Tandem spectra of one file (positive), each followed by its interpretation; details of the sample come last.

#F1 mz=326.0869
strong (>30%): 132.044 [C8H6NO+ (C6H10O7 lost)]
medium (5-30%): 133.049 130.049 [C5H8NO3+ (C9H8O5 lost)] 91.053
weak (<5%): 152.070 [C8H10NO2+ (C6H6O6 lost)] 138.054 136.077 134.058 85.031
Result: Composition C14H16NO8+; not identified further. Retention time: 0.9 min.

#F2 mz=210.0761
strong (>30%): 135.044 [C8H7O2+ (C2H5NO2 lost)]
medium (5-30%): 136.047 125.059 [C7H9O2+ (C3H3NO2 lost)] 105.044 92.023
weak (<5%): 77.037
Result: Composition C10H12NO4+; not identified further. Retention time: 2.3 min.

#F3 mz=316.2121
strong (>30%): 130.065 [C9H8N+ (C7H22O5 lost)] 85.028 [C4H5O2+]
medium (5-30%): 316.212 [C16H30NO5+ (precursor)] 260.094 253.095 176.071 174.054 173.080 [C8H13O4+ (C8H17NO lost)] 146.061 144.101 [C7H14NO2+ (C9H16O3 lost)] 139.108 111.116 [C8H15+] 109.101 [C8H13+]
weak (<5%): 161.133 [C12H17+ (C4H13NO5 lost)] 121.100 [C9H13+ (C7H17NO5 lost)] 110.103
Result: CAR 9:1;O, C16H29NO5, [M+H]+; acylcarnitine by its class-specific fragments. Retention time: 2.9 min.

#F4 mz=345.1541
strong (>30%): 169.122 [C10H17O2+ (C6H8O6 lost)]
medium (5-30%): 170.125 151.112 141.016 139.112 123.116 [C9H15+] 121.102 113.023 [C5H5O3+] 109.100 [C8H13+] 95.050 81.069 [C6H9+]
weak (<5%): 268.093 199.060 169.088 165.091 147.077 137.096 124.120 121.063 113.058 101.024 85.067
Result: Likely formula C16H24O8 ([M+H]+, ion C16H25O8+). Retention time: 2.9 min.

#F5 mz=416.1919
strong (>30%): 205.122 [C13H17O2+] 163.074 [C10H11O2+] 159.117 [C12H15+]
medium (5-30%): 263.082 229.087 221.126 177.092 176.106 [C11H14NO+] 166.086 [C9H12NO2+] 164.077 160.119 147.078 141.019 120.080 113.023 [C5H5O3+]
weak (<5%): 245.071 191.108 165.092 149.096 [C10H13O+] 145.101 [C11H13+] 119.086 [C9H11+] 107.050
Result: Likely formula C19H26O9 ([M+NH4]+, ion C19H30NO9+). Retention time: 3.4 min.

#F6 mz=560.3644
strong (>30%): 331.228 177.113 133.086 [C6H13O3+] 129.091 [C7H13O2+] 89.059 [C4H9O2+] 87.043 [C4H7O2+]
medium (5-30%): 543.335 [C25H51O12+ (NH3 lost)] 389.226 349.236 314.215 313.213 301.214 [C20H29O2+] 295.205 [C21H27O+] 289.213 283.201 271.205 [C19H27O+] 173.116 141.015 134.087 131.074 117.090 [C6H13O2+] 85.065 [C5H9O+]
Result: Likely formula C25H50O12 ([M+NH4]+, ion C25H54NO12+). Retention time: 3.9 min.
Ranked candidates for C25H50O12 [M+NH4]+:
- 0.30 C=CCOCCOCCOCCOCCOCCOCCOCCOCCOCCOCCOCCO
- 0.04 COC(=O)CCOCCOCCOCCOCCOCCOCCOCCOCCOCCOC(C)C
- 0.03 C=C(C)OCCOCCOCCOCCOCCOCCOCCOCCOCCOCCOCCO (in silico)
- 0.63 something else

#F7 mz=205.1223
strong (>30%): 159.117 [C12H15+ (CH2O2 lost)] 117.069 [C9H9+ (C4H8O2 lost)] 107.050 [C7H7O+ (C6H10O lost)] 91.054 [C7H7+ benzyl/tropylium]
medium (5-30%): 163.076 147.082 131.086 [C10H11+ (C3H6O2 lost)] 129.069 [C10H9+ (C3H8O2 lost)] 128.062 [C10H8+•] 119.084 [C9H11+ (C4H6O2 lost)] 118.077 [C9H10+•] 116.060 115.055 105.071 103.055 [C8H7+ (C5H10O2 lost)] 93.073
weak (<5%): 144.093 135.080 121.065 [C8H9O+ (C5H8O lost)] 104.060 92.057 85.029
Result: C13H18O3, seen as [M+H-H2O]+; assigned to 2-Hydroxyibuprofen, CC(C(=O)O)c1ccc(CC(C)(C)O)cc1. Likely class: Phenylpropanoic acids. Retention time: 3.9 min.
Ranked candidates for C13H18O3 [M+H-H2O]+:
- 0.91 2-Hydroxyibuprofen, CC(C(=O)O)c1ccc(CC(C)(C)O)cc1
- 0.09 something else

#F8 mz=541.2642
strong (>30%): 347.221 [C21H31O4+ (C6H10O7 lost)] 329.211 [C21H29O3+] 271.205 [C19H27O+] 253.195 [C19H25+]
medium (5-30%): 348.226 333.241 [C21H33O3+] 330.215 311.200 [C21H27O2+] 299.201 [C20H27O2+] 293.187 289.220 272.208 269.185 254.200 251.179 [C19H23+] 243.178 225.163 [C17H21+] 213.164 [C16H21+] 197.130 189.123 149.134 141.018 [C6H5O4+]
Result: Likely formula C27H40O11 ([M+H]+, ion C27H41O11+). Likely class: Steroids and steroid derivatives. Retention time: 4.1 min.
Ranked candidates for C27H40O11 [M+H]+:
- 0.14 CC12CCC(OC3OC(C(=O)O)C(O)C(O)C3O)CC1CCC1C2C(=O)CC2(C)C1CCC2(O)C(=O)CO
- 0.10 CC12CCC(O)CC1CCC1C2C(=O)CC2(C)C1CCC2(O)C(=O)COC1OC(C(=O)O)C(O)C(O)C1O
- 0.07 Tetrahydroaldosterone-3-glucuronide, CC12CCC(OC3OC(C(=O)O)C(O)C(O)C3O)CC1CCC1C2C2CC3(C(O)O2)C(C(=O)CO)CCC13
- 0.69 something else

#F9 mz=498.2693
strong (>30%): 287.201 [C19H27O2+]
medium (5-30%): 288.205 269.190 [C19H25O+] 251.178 [C19H23+] 229.158 [C16H21O+] 205.123 [C13H17O2+] 141.018 [C6H5O4+]
weak (<5%): 305.214 289.214 271.203 270.191 243.173 213.161 211.148 162.112
Result: Likely formula C25H36O9 ([M+NH4]+, ion C25H40NO9+). Retention time: 4.2 min.
Ranked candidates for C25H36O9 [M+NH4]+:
- 0.14 11-Oxo-androsterone glucuronide, CC12CC(=O)C3C(CCC4CC(OC5OC(C(=O)O)C(O)C(O)C5O)CCC43C)C1CCC2=O
- 0.86 something else

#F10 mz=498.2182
strong (>30%): 185.080 [C9H13O4+] 157.013 [C6H5O5+] 139.002 129.018 [C5H5O4+]
medium (5-30%): 327.141 305.158 [C14H25O7+ (C6H11NO6 lost)] 259.154 [C13H23O5+] 231.086 [C10H15O6+] 213.076 203.090 [C9H15O5+] 186.085 175.023 [C6H7O6+] 158.017 147.028 [C5H7O5+] 140.006 111.007 [C5H3O3+]
weak (<5%): 232.091 176.027 159.028 141.015 130.021 85.028
Result: Likely formula C20H32O13 ([M+NH4]+, ion C20H36NO13+). Retention time: 4.4 min.

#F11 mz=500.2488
strong (>30%): 151.075 [C9H11O2+]
medium (5-30%): 290.182 289.179 [C18H25O3+] 217.086 [C13H13O3+] 191.107 [C12H15O2+] 175.074 [C11H11O2+] 163.075 [C10H11O2+] 162.111 152.078 141.018 [C6H5O4+]
weak (<5%): 465.191 291.089 271.169 261.187 192.108 177.089 176.081 133.103 129.019 123.079 113.024 85.028 [C4H5O2+]
Result: Likely formula C24H34O10 ([M+NH4]+, ion C24H38NO10+). Retention time: 4.5 min.

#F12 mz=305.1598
strong (>30%): 139.002 129.018 [C5H5O4+ (C9H20O3 lost)] 111.007 [C5H3O3+ (C9H22O4 lost)]
medium (5-30%): 157.013 [C6H5O5+ (C8H20O2 lost)] 140.005 130.022
weak (<5%): 185.081 175.023 147.028 115.000 87.006 68.998
Result: Likely formula C14H24O7 ([M+H]+, ion C14H25O7+). Likely class: Carboxylic acids and derivatives. Retention time: 5.0 min.
Ranked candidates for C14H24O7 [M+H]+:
- 0.06 CCCCOC(=O)CC(O)(CC(=O)OCC)C(=O)OCC
- 0.05 5-butoxy-3-butoxycarbonyl-3-hydroxy-5-oxopentanoic acid, CCCCOC(=O)CC(O)(CC(=O)O)C(=O)OCCCC
- 0.05 1,3-Dibutyl citrate, CCCCOC(=O)CC(O)(CC(=O)OCCCC)C(=O)O
- 0.84 something else

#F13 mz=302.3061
strong (>30%): 302.306 [C18H40NO2+ (precursor)]
medium (5-30%): 284.295 [C18H38NO+ (H2O lost)] 258.276 106.087 70.065
weak (<5%): 240.268 [C16H34N+ (C2H6O2 lost)] 88.076
Result: Composition C18H40NO2+; not identified further. Retention time: 5.9 min.

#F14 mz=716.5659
strong (>30%): 518.493 [C34H64NO2+ (C6H14O7 lost)] 264.268 [C18H34N+]
medium (5-30%): 713.527 576.509 575.507 537.505 520.510 519.494 506.496 341.158 [C17H25O7+] 282.275 272.256 [C16H34NO2+] 265.272 255.124 252.268 [C17H34N+] 237.108 211.095 [C11H15O4+]
weak (<5%): 699.584 577.516 [C37H69O4+ (C3H9NO5 lost)] 265.144 [C15H21O4+] 137.056 123.042
Result: Likely formula C40H77NO9 ([M+H]+, ion C40H78NO9+). Likely class: Sphingolipids. Retention time: 9.5 min.

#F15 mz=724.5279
strong (>30%): 361.276 [C26H35N+•]
medium (5-30%): 421.219 365.262 364.263 [C25H34NO+] 362.274 295.122 279.272 269.234 266.286 203.179 [C15H23+] 164.007 137.055 129.054 [C6H9O3+] 123.117 [C9H15+] 123.041 121.100 105.070 [C8H9+] 97.103 91.056 79.053 [C6H7+]
Result: Composition C41H75NO7P+; not identified further. Likely class: Glycerophospholipids. Retention time: 9.6 min.

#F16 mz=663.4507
strong (>30%): 607.388 [C38H56O4P+ (C4H8 lost)] 552.330 551.327 [C34H48O4P+ (C8H16 lost)] 496.267 495.262 [C30H40O4P+ (C12H24 lost)] 439.201 [C26H32O4P+]
medium (5-30%): 663.454 [C42H64O4P+ (precursor)] 608.392 497.270 440.207 383.138 [C22H24O4P+]
weak (<5%): 661.491 660.517 609.401 553.337 496.218 384.143 363.167 327.076 237.110 223.095 123.040
Result: Composition C42H64O4P+; not identified further. Likely class: Organic phosphoric acids and derivatives. Retention time: 10.9 min.

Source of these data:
Species: Homo sapiens
Mass spectrometer: maXis
Treatment: shipping simulation
Material: urine
Project: Urine Storage Study 5.16.22
